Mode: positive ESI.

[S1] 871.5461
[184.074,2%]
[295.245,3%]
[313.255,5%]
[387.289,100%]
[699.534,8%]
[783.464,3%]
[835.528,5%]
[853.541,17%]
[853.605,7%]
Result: C50H80O10P+; most likely C50H79O10P as [M+H]+. No structure assigned. Likely class: Glycerophospholipids. Observed at 319 s.
Assigned peaks: 853.541 C50H78O9P+ loss of H2O; 835.528 C50H76O8P+ loss of 2 H2O; 387.289 C25H39O3+; 313.255 C22H33O+

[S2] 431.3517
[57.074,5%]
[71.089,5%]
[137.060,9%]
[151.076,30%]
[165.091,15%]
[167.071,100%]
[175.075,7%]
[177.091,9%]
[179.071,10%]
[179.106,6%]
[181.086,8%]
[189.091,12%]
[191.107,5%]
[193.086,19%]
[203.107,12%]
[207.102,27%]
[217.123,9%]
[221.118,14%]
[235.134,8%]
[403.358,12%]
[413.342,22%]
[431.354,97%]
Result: Composition C28H47O3+; not identified further. Observed at 323 s.
Assigned peaks: 431.354 C28H47O3+ precursor; 413.342 C28H45O2+ loss of H2O; 403.358 C27H47O2+ loss of CO; 235.134 C14H19O3+; 221.118 C13H17O3+; 217.123 C14H17O2+; 207.102 C12H15O3+; 203.107 C13H15O2+; 193.086 C11H13O3+; 191.107 C12H15O2+; 189.091 C12H13O2+; 181.086 C10H13O3+; 179.106 C11H15O2+; 179.071 C10H11O3+; 177.091 C11H13O2+; 175.075 C11H11O2+; 167.071 C9H11O3+; 165.091 C10H13O2+; 151.076 C9H11O2+; 137.060 C8H9O2+

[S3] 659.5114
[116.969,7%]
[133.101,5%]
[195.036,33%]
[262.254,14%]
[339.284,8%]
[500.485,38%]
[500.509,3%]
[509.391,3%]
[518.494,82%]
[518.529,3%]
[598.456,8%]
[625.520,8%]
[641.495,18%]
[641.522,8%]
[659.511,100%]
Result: C36H72N2O6P+; most likely C36H71N2O6P as [M+H]+. No structure assigned. Likely class: Organic phosphoric acids and derivatives. Observed at 323 s.
Assigned peaks: 659.511 C36H72N2O6P+ precursor; 518.494 C34H64NO2+; 500.485 C34H62NO+; 262.254 C18H32N+; 133.101 C10H13+

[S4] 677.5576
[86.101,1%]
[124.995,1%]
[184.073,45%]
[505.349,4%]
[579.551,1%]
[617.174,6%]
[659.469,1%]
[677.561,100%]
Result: SM 32:0;O2, C37H77N2O6P, [M+H]+; sphingomyelin by its class-specific fragments. Observed at 323 s.
Assigned peaks: 677.561 C37H78N2O6P+ precursor; 184.073 C5H15NO4P+

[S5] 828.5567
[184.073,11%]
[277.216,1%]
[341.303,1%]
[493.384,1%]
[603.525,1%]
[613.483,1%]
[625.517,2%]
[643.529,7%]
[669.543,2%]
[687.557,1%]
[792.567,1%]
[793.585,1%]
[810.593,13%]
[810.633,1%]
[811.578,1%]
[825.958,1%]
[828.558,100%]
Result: Fragments are those of a phosphatidylcholine. Mass fits PC 40:9, C48H78NO8P, as [M+H]+. Observed at 324 s.
Assigned peaks: 828.558 C48H79NO8P+ precursor; 669.543 C43H73O5+; 643.529 C41H71O5+; 277.216 C18H29O2+; 184.073 C5H15NO4P+

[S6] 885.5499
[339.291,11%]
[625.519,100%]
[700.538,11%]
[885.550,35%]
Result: C47H82O13P+; most likely C47H81O13P as [M+H]+. No structure assigned. Likely class: Glycerophospholipids. Observed at 324 s.
Assigned peaks: 885.550 C47H82O13P+ precursor; 339.291 C21H39O3+

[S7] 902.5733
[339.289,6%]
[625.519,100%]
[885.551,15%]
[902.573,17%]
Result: C47H85NO13P+; most likely C47H81O13P as [M+NH4]+. No structure assigned. Likely class: Glycerophospholipids. Observed at 324 s.
Assigned peaks: 902.573 C47H85NO13P+ precursor; 885.551 C47H82O13P+ loss of NH3; 339.289 C21H39O3+

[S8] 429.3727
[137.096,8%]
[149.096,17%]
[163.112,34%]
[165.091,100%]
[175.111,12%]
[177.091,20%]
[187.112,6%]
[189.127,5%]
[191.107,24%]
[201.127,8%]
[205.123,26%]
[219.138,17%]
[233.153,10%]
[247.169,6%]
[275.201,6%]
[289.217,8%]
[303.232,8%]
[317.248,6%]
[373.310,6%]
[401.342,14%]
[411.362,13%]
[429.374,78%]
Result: Composition C29H49O2+; not identified further. Likely class: Prenol lipids. Observed at 325 s.
Assigned peaks: 429.374 C29H49O2+ precursor; 411.362 C29H47O+ loss of H2O; 401.342 C27H45O2+ loss of C2H4; 373.310 C25H41O2+ loss of C4H8; 317.248 C21H33O2+; 303.232 C20H31O2+; 289.217 C19H29O2+; 275.201 C18H27O2+; 247.169 C16H23O2+; 233.153 C15H21O2+; 219.138 C14H19O2+; 205.123 C13H17O2+; 201.127 C14H17O+; 191.107 C12H15O2+; 189.127 C13H17O+; 187.112 C13H15O+; 177.091 C11H13O2+; 175.111 C12H15O+; 165.091 C10H13O2+; 163.112 C11H15O+; 149.096 C10H13O+; 137.096 C9H13O+

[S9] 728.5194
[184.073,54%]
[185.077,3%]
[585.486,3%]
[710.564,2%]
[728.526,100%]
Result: phosphatidylcholine; PC 32:3; C40H74NO8P; [M+H]+. Observed at 329 s.
Assigned peaks: 728.526 C40H75NO8P+ precursor; 585.486 C38H65O4+; 184.073 C5H15NO4P+

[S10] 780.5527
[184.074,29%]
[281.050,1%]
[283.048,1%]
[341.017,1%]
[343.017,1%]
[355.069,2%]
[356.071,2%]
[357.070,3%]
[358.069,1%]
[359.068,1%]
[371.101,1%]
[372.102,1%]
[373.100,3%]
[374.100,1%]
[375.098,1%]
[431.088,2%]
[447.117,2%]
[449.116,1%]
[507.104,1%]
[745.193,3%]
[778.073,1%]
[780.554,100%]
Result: [M+H]+ of PC 36:5, C44H78NO8P (rule-based lipid annotation). Sum composition; the individual chains are not resolved. Observed at 329 s.
Assigned peaks: 780.554 C44H79NO8P+ precursor; 375.098 C19H20O6P+; 358.069 C14H17NO8P+; 184.074 C5H15NO4P+

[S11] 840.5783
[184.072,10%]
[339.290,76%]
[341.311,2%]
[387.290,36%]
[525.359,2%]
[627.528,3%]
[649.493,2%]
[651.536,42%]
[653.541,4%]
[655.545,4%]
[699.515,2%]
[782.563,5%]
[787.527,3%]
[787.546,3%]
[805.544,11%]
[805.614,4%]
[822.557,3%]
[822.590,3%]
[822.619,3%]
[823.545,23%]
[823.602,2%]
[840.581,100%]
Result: phosphatidylglycerol (or its isomer BMP); PG 40:6; C46H79O10P; [M+NH4]+. Observed at 329 s.
Assigned peaks: 840.581 C46H83NO10P+ precursor; 805.544 C46H78O9P+ loss of H2O + NH3; 655.545 C39H76O5P+; 387.290 C25H39O3+; 339.290 C21H39O3+

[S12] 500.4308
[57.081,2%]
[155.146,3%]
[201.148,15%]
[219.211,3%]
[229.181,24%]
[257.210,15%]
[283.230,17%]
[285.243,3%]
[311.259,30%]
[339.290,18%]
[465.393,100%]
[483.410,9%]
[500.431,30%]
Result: DG 26:1, C29H54O5, [M+NH4]+; diacylglycerol by its class-specific fragments. Observed at 330 s.
Assigned peaks: 500.431 C29H58NO5+ precursor; 465.393 C29H53O4+ loss of H2O + NH3; 339.290 C21H39O3+; 311.259 C19H35O3+; 257.210 C15H29O3+; 229.181 C13H25O3+

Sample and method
Species: Rattus norvegicus
Study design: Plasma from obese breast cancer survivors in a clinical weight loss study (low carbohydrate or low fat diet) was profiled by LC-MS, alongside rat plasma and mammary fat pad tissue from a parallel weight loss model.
Material: mammary gland fat pad
Method: QTOF positive mode
Data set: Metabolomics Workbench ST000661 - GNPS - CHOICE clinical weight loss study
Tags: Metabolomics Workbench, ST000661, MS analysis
